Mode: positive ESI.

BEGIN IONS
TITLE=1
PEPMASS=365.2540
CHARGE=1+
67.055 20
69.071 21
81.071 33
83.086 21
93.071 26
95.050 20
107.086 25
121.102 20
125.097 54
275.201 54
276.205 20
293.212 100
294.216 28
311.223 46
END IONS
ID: Ion C18H37O7+, likely [M+H]+ of C18H36O7; structure open. Class: Fatty Acyls. Elutes at 9.9 min.
Peak formulas, by exact mass: m/z 311.223 C18H31O4+ (3 H2O lost) | m/z 293.212 C18H29O3+ (H8O4 lost) | m/z 275.201 C18H27O2+ (H10O5 lost) | m/z 125.097 C8H13O+ | m/z 121.102 C9H13+ | m/z 107.086 C8H11+ | m/z 95.050 C6H7O+ | m/z 93.071 C7H9+ | m/z 83.086 C6H11+ | m/z 81.071 C6H9+ | m/z 69.071 C5H9+ | m/z 67.055 C5H7+
Chance of each structure for C18H36O7 [M+H]+: 9,10,12,13,18-pentahydroxyoctadecanoic acid, O=C(O)CCCCCCCC(O)C(O)CC(O)C(O)CCCCCO (10%) | something else (90%)

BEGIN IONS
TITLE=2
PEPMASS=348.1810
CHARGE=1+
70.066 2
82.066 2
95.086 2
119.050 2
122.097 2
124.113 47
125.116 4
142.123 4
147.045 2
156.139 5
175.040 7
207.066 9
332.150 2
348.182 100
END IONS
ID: Ion C19H26NO5+, likely [M+H]+ of C19H25NO5; structure open. Class: Cinnamic acids and derivatives. Elutes at 9.9 min.
Peak formulas, by exact mass: m/z 348.182 C19H26NO5+ (precursor) | m/z 332.150 C18H22NO5+ (CH4 lost) | m/z 207.066 C11H11O4+ (C8H15NO lost) | m/z 175.040 C10H7O3+ (C9H19NO2 lost) | m/z 156.139 C9H18NO+ (C10H8O4 lost) | m/z 147.045 C9H7O2+ | m/z 142.123 C8H16NO+ | m/z 124.113 C8H14N+ | m/z 122.097 C8H12N+ | m/z 119.050 C8H7O+ | m/z 95.086 C7H11+ | m/z 82.066 C5H8N+ | m/z 70.066 C4H8N+
Chance of each structure for C19H25NO5 [M+H]+: COc1cc(C=CC(=O)OCC2CCN3CCCC23)cc(OC)c1O (in silico) (16%) | something else (84%)

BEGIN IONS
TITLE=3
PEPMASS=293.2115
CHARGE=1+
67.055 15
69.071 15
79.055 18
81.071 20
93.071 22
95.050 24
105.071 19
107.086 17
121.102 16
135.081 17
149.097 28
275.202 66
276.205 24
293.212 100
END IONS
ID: Ion formula C18H29O3+; adduct and structure open. Elutes at 9.9 min.
Peak formulas, by exact mass: m/z 293.212 C18H29O3+ (precursor) | m/z 275.202 C18H27O2+ (H2O lost) | m/z 149.097 C10H13O+ (C8H16O2 lost) | m/z 135.081 C9H11O+ (C9H18O2 lost) | m/z 121.102 C9H13+ (C9H16O3 lost) | m/z 107.086 C8H11+ (C10H18O3 lost) | m/z 105.071 C8H9+ (C10H20O3 lost) | m/z 95.050 C6H7O+ (C12H22O2 lost) | m/z 93.071 C7H9+ | m/z 81.071 C6H9+ | m/z 79.055 C6H7+ | m/z 69.071 C5H9+ | m/z 67.055 C5H7+

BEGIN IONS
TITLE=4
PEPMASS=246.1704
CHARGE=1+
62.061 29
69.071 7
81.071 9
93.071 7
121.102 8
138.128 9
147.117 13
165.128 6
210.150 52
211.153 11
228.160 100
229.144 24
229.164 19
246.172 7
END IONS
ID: Ion formula C12H24NO4+; adduct and structure open. Elutes at 9.9 min.
Peak formulas, by exact mass: m/z 246.172 C12H24NO4+ (precursor) | m/z 229.144 C12H21O4+ (NH3 lost) | m/z 228.160 C12H22NO3+ (H2O lost) | m/z 210.150 C12H20NO2+ (2 H2O lost) | m/z 165.128 C11H17O+ (CH7NO3 lost) | m/z 147.117 C11H15+ (CH9NO4 lost) | m/z 138.128 C9H16N+ (C3H8O4 lost) | m/z 121.102 C9H13+ (C3H11NO4 lost) | m/z 93.071 C7H9+ (C5H15NO4 lost) | m/z 81.071 C6H9+ (C6H15NO4 lost) | m/z 69.071 C5H9+ (C7H15NO4 lost) | m/z 62.061 C2H8NO+ (C10H16O3 lost)

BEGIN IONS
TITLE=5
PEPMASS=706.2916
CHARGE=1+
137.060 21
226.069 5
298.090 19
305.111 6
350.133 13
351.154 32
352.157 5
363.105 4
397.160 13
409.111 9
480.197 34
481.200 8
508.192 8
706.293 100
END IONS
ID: Unknown. Elutes at 9.9 min.

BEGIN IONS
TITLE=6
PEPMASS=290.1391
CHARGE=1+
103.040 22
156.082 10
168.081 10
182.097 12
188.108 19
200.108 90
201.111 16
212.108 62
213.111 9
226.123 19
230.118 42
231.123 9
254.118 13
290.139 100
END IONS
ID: Ion formula C16H20NO4+; adduct and structure open. Elutes at 9.9 min.
Peak formulas, by exact mass: m/z 290.139 C16H20NO4+ (precursor) | m/z 254.118 C16H16NO2+ (2 H2O lost) | m/z 230.118 C14H16NO2+ (C2H4O2 lost) | m/z 226.123 C15H16NO+ (CH2O2 + H2O lost) | m/z 212.108 C14H14NO+ (C2H6O3 lost) | m/z 200.108 C13H14NO+ (C3H6O3 lost) | m/z 188.108 C12H14NO+ (C4H6O3 lost) | m/z 182.097 C13H12N+ (C3H8O4 lost) | m/z 168.081 C12H10N+ (C4H10O4 lost) | m/z 156.082 C11H10N+ (C5H10O4 lost) | m/z 103.040 C4H7O3+ (C12H13NO lost)

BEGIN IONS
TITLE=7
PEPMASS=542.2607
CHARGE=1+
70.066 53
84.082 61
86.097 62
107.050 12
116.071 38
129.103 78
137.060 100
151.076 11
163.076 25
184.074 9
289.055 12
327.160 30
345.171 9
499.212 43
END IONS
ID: Ion formula C26H40NO11+; adduct and structure open. Elutes at 9.9 min.
Peak formulas, by exact mass: m/z 345.171 C20H25O5+ (C6H15NO6 lost) | m/z 163.076 C10H11O2+ | m/z 151.076 C9H11O2+ | m/z 137.060 C8H9O2+ | m/z 107.050 C7H7O+

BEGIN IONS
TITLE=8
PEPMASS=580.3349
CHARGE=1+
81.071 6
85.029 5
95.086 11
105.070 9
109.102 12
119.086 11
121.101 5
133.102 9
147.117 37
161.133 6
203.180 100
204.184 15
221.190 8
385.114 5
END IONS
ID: Ion C27H50NO12+, likely [M+NH4]+ of C27H46O12; structure open. Class: Prenol lipids. Elutes at 9.9 min.
Peak formulas, by exact mass: m/z 203.180 C15H23+ | m/z 161.133 C12H17+ | m/z 147.117 C11H15+ | m/z 133.102 C10H13+ | m/z 121.101 C9H13+ | m/z 119.086 C9H11+ | m/z 109.102 C8H13+ | m/z 105.070 C8H9+ | m/z 95.086 C7H11+ | m/z 85.029 C4H5O2+ | m/z 81.071 C6H9+

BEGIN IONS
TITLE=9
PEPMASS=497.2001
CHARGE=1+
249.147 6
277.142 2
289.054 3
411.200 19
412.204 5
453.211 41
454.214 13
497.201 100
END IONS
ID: Ion C22H34NaO11+, likely [M+Na]+ of C22H34O11; structure open. Elutes at 10.0 min.
Peak formulas, by exact mass: m/z 497.201 C22H34NaO11+ (precursor) | m/z 453.211 C21H34NaO9+ (CO2 lost) | m/z 411.200 C19H32NaO8+ (C3H2O3 lost) | m/z 289.054 C9H14NaO9+ | m/z 277.142 C14H22NaO4+ | m/z 249.147 C13H22NaO3+

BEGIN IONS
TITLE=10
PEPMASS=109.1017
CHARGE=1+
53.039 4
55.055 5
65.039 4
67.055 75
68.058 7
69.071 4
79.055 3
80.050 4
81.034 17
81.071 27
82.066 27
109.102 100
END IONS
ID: Ion formula C8H13+; adduct and structure open. Elutes at 10.0 min.
Peak formulas, by exact mass: m/z 109.102 C8H13+ (precursor) | m/z 81.071 C6H9+ (C2H4 lost) | m/z 79.055 C6H7+ (C2H6 lost) | m/z 69.071 C5H9+ (C3H4 lost) | m/z 67.055 C5H7+ (C3H6 lost) | m/z 65.039 C5H5+ (C3H8 lost) | m/z 55.055 C4H7+ (C4H6 lost) | m/z 53.039 C4H5+ (C4H8 lost)

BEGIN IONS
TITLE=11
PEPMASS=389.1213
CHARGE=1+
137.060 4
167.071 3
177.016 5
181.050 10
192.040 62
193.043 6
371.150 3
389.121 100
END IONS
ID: Ion C18H22NaO8+, likely [M+Na]+ of C18H22O8; structure open. Elutes at 10.0 min.
Peak formulas, by exact mass: m/z 389.121 C18H22NaO8+ (precursor) | m/z 192.040 C8H9NaO4+• | m/z 181.050 C9H9O4+ | m/z 177.016 C7H6NaO4+ | m/z 167.071 C9H11O3+ | m/z 137.060 C8H9O2+

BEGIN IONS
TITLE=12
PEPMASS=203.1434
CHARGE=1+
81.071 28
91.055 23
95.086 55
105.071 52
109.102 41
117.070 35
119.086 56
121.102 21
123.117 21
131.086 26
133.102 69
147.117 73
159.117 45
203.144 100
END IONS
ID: Ion formula C14H19O+; adduct and structure open. Elutes at 10.0 min.
Peak formulas, by exact mass: m/z 203.144 C14H19O+ (precursor) | m/z 159.117 C12H15+ (C2H4O lost) | m/z 147.117 C11H15+ (C3H4O lost) | m/z 133.102 C10H13+ (C4H6O lost) | m/z 131.086 C10H11+ (C4H8O lost) | m/z 123.117 C9H15+ (C5H4O lost) | m/z 121.102 C9H13+ (C5H6O lost) | m/z 119.086 C9H11+ (C5H8O lost) | m/z 117.070 C9H9+ (C5H10O lost) | m/z 109.102 C8H13+ (C6H6O lost) | m/z 105.071 C8H9+ (C6H10O lost) | m/z 95.086 C7H11+ (C7H8O lost) | m/z 91.055 C7H7+ (C7H12O lost) | m/z 81.071 C6H9+ (C8H10O lost)

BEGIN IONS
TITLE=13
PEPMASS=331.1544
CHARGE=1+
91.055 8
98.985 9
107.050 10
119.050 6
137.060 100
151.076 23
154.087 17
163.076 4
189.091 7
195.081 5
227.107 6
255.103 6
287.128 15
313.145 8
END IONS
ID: Ion formula C19H23O5+; adduct and structure open. Elutes at 10.0 min.
Peak formulas, by exact mass: m/z 313.145 C19H21O4+ (H2O lost) | m/z 287.128 C17H19O4+ (C2H4O lost) | m/z 255.103 C16H15O3+ (C3H8O2 lost) | m/z 227.107 C15H15O2+ (C4H8O3 lost) | m/z 195.081 C14H11O+ (C5H12O4 lost) | m/z 189.091 C12H13O2+ (C7H10O3 lost) | m/z 163.076 C10H11O2+ (C9H12O3 lost) | m/z 151.076 C9H11O2+ (C10H12O3 lost) | m/z 137.060 C8H9O2+ (C11H14O3 lost) | m/z 119.050 C8H7O+ | m/z 107.050 C7H7O+ | m/z 91.055 C7H7+

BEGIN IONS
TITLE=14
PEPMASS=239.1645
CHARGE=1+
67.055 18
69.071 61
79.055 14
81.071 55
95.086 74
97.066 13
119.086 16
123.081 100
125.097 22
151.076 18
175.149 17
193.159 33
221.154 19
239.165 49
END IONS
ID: Ion formula C14H23O3+; adduct and structure open. Elutes at 10.0 min.
Peak formulas, by exact mass: m/z 239.165 C14H23O3+ (precursor) | m/z 221.154 C14H21O2+ (H2O lost) | m/z 193.159 C13H21O+ (CH2O2 lost) | m/z 175.149 C13H19+ (CH2O2 + H2O lost) | m/z 151.076 C9H11O2+ (C5H12O lost) | m/z 125.097 C8H13O+ (C6H10O2 lost) | m/z 123.081 C8H11O+ (C6H12O2 lost) | m/z 119.086 C9H11+ (C5H12O3 lost) | m/z 97.066 C6H9O+ (C8H14O2 lost) | m/z 95.086 C7H11+ (C7H12O3 lost) | m/z 81.071 C6H9+ (C8H14O3 lost) | m/z 79.055 C6H7+ (C8H16O3 lost) | m/z 69.071 C5H9+ (C9H14O3 lost) | m/z 67.055 C5H7+ (C9H16O3 lost)

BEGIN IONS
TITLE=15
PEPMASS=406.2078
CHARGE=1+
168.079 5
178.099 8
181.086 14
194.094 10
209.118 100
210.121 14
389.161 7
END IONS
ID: Ion C18H32NO9+, likely [M+NH4]+ of C18H28O9; structure open. Elutes at 10.0 min.
Peak formulas, by exact mass: m/z 209.118 C12H17O3+ (C6H15NO6 lost) | m/z 194.094 C11H14O3+• | m/z 181.086 C10H13O3+

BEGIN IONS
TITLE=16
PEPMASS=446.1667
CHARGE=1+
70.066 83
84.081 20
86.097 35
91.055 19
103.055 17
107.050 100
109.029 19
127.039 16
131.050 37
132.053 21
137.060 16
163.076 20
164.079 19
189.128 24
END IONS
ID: Ion formula C19H28NO11+; adduct and structure open. Elutes at 10.0 min.
Peak formulas, by exact mass: m/z 189.128 C13H17O+ | m/z 163.076 C10H11O2+ | m/z 137.060 C8H9O2+ | m/z 131.050 C9H7O+ | m/z 127.039 C6H7O3+ | m/z 109.029 C6H5O2+ | m/z 107.050 C7H7O+ | m/z 103.055 C8H7+ | m/z 91.055 C7H7+

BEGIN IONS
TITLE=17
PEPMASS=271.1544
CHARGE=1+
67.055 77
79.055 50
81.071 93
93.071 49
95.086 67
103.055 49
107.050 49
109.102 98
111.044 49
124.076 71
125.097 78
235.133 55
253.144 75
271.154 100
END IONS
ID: No annotation. Elutes at 10.1 min.

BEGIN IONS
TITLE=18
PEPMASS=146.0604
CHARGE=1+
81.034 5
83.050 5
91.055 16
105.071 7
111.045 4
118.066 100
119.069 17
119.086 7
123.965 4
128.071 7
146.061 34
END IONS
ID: Ion formula C9H8NO+; adduct and structure open. Elutes at 10.1 min.
Peak formulas, by exact mass: m/z 146.061 C9H8NO+ (precursor) | m/z 118.066 C8H8N+ (CO lost) | m/z 91.055 C7H7+ (C2HNO lost) | m/z 81.034 C5H5O+ (C4H3N lost)

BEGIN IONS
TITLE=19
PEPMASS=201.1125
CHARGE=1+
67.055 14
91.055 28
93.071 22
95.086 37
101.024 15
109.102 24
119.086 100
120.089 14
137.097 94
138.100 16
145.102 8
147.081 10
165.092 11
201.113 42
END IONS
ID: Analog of Azelaic acid (O=C(O)CCCCCCCC(=O)O); mass difference +12.0000, +C. That gives C10H16O4 ([M+H]+). The formula is firmer than the structure. Elutes at 10.1 min.
Peak formulas, by exact mass: m/z 201.113 C10H17O4+ (precursor) | m/z 165.092 C10H13O2+ (2 H2O lost) | m/z 147.081 C10H11O+ (3 H2O lost) | m/z 137.097 C9H13O+ (CH2O2 + H2O lost) | m/z 119.086 C9H11+ (CH6O4 lost) | m/z 109.102 C8H13+ (C2H4O4 lost) | m/z 95.086 C7H11+ (C3H6O4 lost) | m/z 93.071 C7H9+ (C3H8O4 lost) | m/z 91.055 C7H7+ (C3H10O4 lost) | m/z 67.055 C5H7+ (C5H10O4 lost)

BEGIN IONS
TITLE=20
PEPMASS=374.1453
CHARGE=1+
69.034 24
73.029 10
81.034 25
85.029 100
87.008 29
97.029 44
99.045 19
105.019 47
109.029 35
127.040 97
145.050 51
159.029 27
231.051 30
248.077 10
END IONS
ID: Ion C16H24NO9+, likely [M+NH4]+ of C16H20O9; structure open. Elutes at 10.1 min.
Peak formulas, by exact mass: m/z 248.077 C9H14NO7+ (C7H10O2 lost) | m/z 231.051 C9H11O7+ (C7H13NO2 lost) | m/z 159.029 C6H7O5+ | m/z 145.050 C6H9O4+ | m/z 127.040 C6H7O3+ | m/z 109.029 C6H5O2+ | m/z 105.019 C3H5O4+ | m/z 99.045 C5H7O2+ | m/z 97.029 C5H5O2+ | m/z 87.008 C3H3O3+ | m/z 85.029 C4H5O2+ | m/z 81.034 C5H5O+ | m/z 73.029 C3H5O2+ | m/z 69.034 C4H5O+

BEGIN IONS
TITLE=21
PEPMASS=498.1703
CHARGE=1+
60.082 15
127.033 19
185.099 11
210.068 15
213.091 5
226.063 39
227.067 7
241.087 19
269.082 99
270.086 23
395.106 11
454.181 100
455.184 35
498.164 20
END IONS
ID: Unknown. Elutes at 10.1 min.

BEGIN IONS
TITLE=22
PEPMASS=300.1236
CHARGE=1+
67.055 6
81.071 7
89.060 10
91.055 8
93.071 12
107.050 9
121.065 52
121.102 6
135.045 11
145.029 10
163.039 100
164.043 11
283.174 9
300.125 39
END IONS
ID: Tentative: n-trans-caffeoyltyramine (C17H17NO4, [M+H]+), O=C(C=Cc1ccc(O)c(O)c1)NCCc1ccc(O)cc1, or a close isomer. Compound class: Cinnamic acids and derivatives. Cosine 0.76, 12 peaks. Elutes at 10.1 min.
Peak formulas, by exact mass: m/z 300.125 C17H18NO4+ (precursor) | m/z 163.039 C9H7O3+ (C8H11NO lost) | m/z 145.029 C9H5O2+ (C8H13NO2 lost) | m/z 135.045 C8H7O2+ (C9H11NO2 lost) | m/z 121.065 C8H9O+ (C9H9NO3 lost) | m/z 107.050 C7H7O+ (C10H11NO3 lost) | m/z 93.071 C7H9+ | m/z 91.055 C7H7+

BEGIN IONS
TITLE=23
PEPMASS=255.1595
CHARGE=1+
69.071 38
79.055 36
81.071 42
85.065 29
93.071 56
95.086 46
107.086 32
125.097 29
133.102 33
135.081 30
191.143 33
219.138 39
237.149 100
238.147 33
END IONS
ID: Ion formula C14H23O4+; adduct and structure open. Elutes at 10.1 min.
Peak formulas, by exact mass: m/z 237.149 C14H21O3+ (H2O lost) | m/z 191.143 C13H19O+ (CH2O2 + H2O lost) | m/z 135.081 C9H11O+ (C5H12O3 lost) | m/z 133.102 C10H13+ (C4H10O4 lost) | m/z 125.097 C8H13O+ (C6H10O3 lost) | m/z 107.086 C8H11+ (C6H12O4 lost) | m/z 95.086 C7H11+ (C7H12O4 lost) | m/z 93.071 C7H9+ (C7H14O4 lost) | m/z 85.065 C5H9O+ (C9H14O3 lost) | m/z 81.071 C6H9+ (C8H14O4 lost) | m/z 79.055 C6H7+ (C8H16O4 lost) | m/z 69.071 C5H9+ (C9H14O4 lost)

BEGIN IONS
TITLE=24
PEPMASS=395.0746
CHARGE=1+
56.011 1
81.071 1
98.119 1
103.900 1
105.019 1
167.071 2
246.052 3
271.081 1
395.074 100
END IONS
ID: Ion C16H20KO9+, likely [M+K]+ of C16H20O9; structure open. This ion alone may not settle the call. Elutes at 10.1 min.
Peak formulas, by exact mass: m/z 395.074 C16H20KO9+ (precursor) | m/z 167.071 C9H11O3+ | m/z 105.019 C3H5O4+ | m/z 81.071 C6H9+

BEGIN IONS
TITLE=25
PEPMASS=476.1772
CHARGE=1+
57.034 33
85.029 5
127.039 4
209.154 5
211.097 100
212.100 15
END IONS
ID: Ion C20H30NO12+, likely [M+NH4]+ of C20H26O12; structure open. Class: Organooxygen compounds. Elutes at 10.1 min.
Peak formulas, by exact mass: m/z 211.097 C11H15O4+ | m/z 209.154 C13H21O2+ | m/z 127.039 C6H7O3+ | m/z 85.029 C4H5O2+ | m/z 57.034 C3H5O+
Chance of each structure for C20H26O12 [M+NH4]+: CCC(=O)c1cc(OC)c(OC2OC(COC(=O)CC(=O)O)C(O)C(O)C2O)c(OC)c1 (in silico) (16%) | something else (84%)

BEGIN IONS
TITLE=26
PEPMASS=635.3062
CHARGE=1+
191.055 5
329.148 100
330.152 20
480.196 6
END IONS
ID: Not annotated. Elutes at 10.1 min.

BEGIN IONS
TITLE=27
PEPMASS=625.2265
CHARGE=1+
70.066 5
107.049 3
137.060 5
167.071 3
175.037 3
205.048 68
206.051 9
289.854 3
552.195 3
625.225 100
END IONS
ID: Unknown. Elutes at 10.1 min.

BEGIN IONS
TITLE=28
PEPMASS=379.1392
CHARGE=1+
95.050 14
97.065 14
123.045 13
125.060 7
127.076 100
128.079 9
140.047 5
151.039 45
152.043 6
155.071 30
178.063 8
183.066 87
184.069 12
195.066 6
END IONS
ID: Ion formula C19H23O8+; adduct and structure open. Elutes at 10.2 min.
Peak formulas, by exact mass: m/z 195.066 C10H11O4+ (C9H12O4 lost) | m/z 183.066 C9H11O4+ (C10H12O4 lost) | m/z 155.071 C8H11O3+ | m/z 151.039 C8H7O3+ | m/z 127.076 C7H11O2+ | m/z 125.060 C7H9O2+ | m/z 123.045 C7H7O2+ | m/z 97.065 C6H9O+ | m/z 95.050 C6H7O+

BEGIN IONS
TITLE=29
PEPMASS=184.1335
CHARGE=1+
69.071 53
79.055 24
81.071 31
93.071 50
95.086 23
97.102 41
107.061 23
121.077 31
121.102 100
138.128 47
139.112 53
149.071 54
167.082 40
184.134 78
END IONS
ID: Ion formula C10H18NO2+; adduct and structure open. Elutes at 10.2 min.
Peak formulas, by exact mass: m/z 184.134 C10H18NO2+ (precursor) | m/z 139.112 C9H15O+ (CH3NO lost) | m/z 138.128 C9H16N+ (CH2O2 lost) | m/z 121.102 C9H13+ (CH5NO2 lost) | m/z 97.102 C7H13+ (C3H5NO2 lost) | m/z 95.086 C7H11+ (C3H7NO2 lost) | m/z 93.071 C7H9+ (C3H9NO2 lost) | m/z 81.071 C6H9+ (C4H9NO2 lost) | m/z 79.055 C6H7+ (C4H11NO2 lost) | m/z 69.071 C5H9+ (C5H9NO2 lost)

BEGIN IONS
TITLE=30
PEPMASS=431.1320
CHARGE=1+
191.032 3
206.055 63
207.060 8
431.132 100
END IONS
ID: Ion C20H24NaO9+, likely [M+Na]+ of C20H24O9; structure open. Elutes at 10.2 min.
Peak formulas, by exact mass: m/z 431.132 C20H24NaO9+ (precursor) | m/z 206.055 C9H11NaO4+• | m/z 191.032 C8H8NaO4+
Chance of each structure for C20H24O9 [M+Na]+: COc1cc(C(=O)C(CO)Oc2c(OC)cc(CO)cc2OC)cc(OC)c1O (in silico) (14%) | something else (86%)

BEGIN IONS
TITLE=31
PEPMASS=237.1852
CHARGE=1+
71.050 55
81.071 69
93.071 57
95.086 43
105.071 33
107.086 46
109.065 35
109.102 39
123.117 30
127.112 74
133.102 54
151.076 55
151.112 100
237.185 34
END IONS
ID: Ion formula C15H25O2+; adduct and structure open. Elutes at 10.2 min.
Peak formulas, by exact mass: m/z 237.185 C15H25O2+ (precursor) | m/z 151.112 C10H15O+ (C5H10O lost) | m/z 151.076 C9H11O2+ (C6H14 lost) | m/z 133.102 C10H13+ (C5H12O2 lost) | m/z 127.112 C8H15O+ (C7H10O lost) | m/z 123.117 C9H15+ (C6H10O2 lost) | m/z 109.102 C8H13+ (C7H12O2 lost) | m/z 109.065 C7H9O+ (C8H16O lost) | m/z 107.086 C8H11+ (C7H14O2 lost) | m/z 105.071 C8H9+ (C7H16O2 lost) | m/z 95.086 C7H11+ (C8H14O2 lost) | m/z 93.071 C7H9+ (C8H16O2 lost) | m/z 81.071 C6H9+ (C9H16O2 lost) | m/z 71.050 C4H7O+ (C11H18O lost)

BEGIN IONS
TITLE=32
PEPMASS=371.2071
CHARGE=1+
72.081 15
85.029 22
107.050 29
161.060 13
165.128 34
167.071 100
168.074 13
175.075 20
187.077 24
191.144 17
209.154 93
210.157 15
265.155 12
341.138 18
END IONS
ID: Ion C19H31O7+, likely [M+H]+ of C19H30O7; structure open. Elutes at 10.2 min.
Peak formulas, by exact mass: m/z 209.154 C13H21O2+ (C6H10O5 lost) | m/z 191.144 C13H19O+ (C6H12O6 lost) | m/z 187.077 C12H11O2+ (C7H20O5 lost) | m/z 175.075 C11H11O2+ (C8H20O5 lost) | m/z 167.071 C9H11O3+ | m/z 165.128 C11H17O+ | m/z 161.060 C10H9O2+ | m/z 107.050 C7H7O+ | m/z 85.029 C4H5O2+

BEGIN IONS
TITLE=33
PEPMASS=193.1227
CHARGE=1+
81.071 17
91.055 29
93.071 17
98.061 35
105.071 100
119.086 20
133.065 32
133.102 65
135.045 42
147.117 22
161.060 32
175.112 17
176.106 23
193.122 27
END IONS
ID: Ion formula C12H17O2+; adduct and structure open. Elutes at 10.2 min.
Peak formulas, by exact mass: m/z 193.122 C12H17O2+ (precursor) | m/z 175.112 C12H15O+ (H2O lost) | m/z 147.117 C11H15+ (CH2O2 lost) | m/z 135.045 C8H7O2+ (C4H10 lost) | m/z 133.102 C10H13+ (C2H4O2 lost) | m/z 133.065 C9H9O+ (C3H8O lost) | m/z 119.086 C9H11+ (C3H6O2 lost) | m/z 105.071 C8H9+ (C4H8O2 lost) | m/z 93.071 C7H9+ (C5H8O2 lost) | m/z 91.055 C7H7+ (C5H10O2 lost) | m/z 81.071 C6H9+ (C6H8O2 lost)

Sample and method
Sample origin: Cyrtopodium glutiniferum
Acquired on: Q Exactive Plus
Preparation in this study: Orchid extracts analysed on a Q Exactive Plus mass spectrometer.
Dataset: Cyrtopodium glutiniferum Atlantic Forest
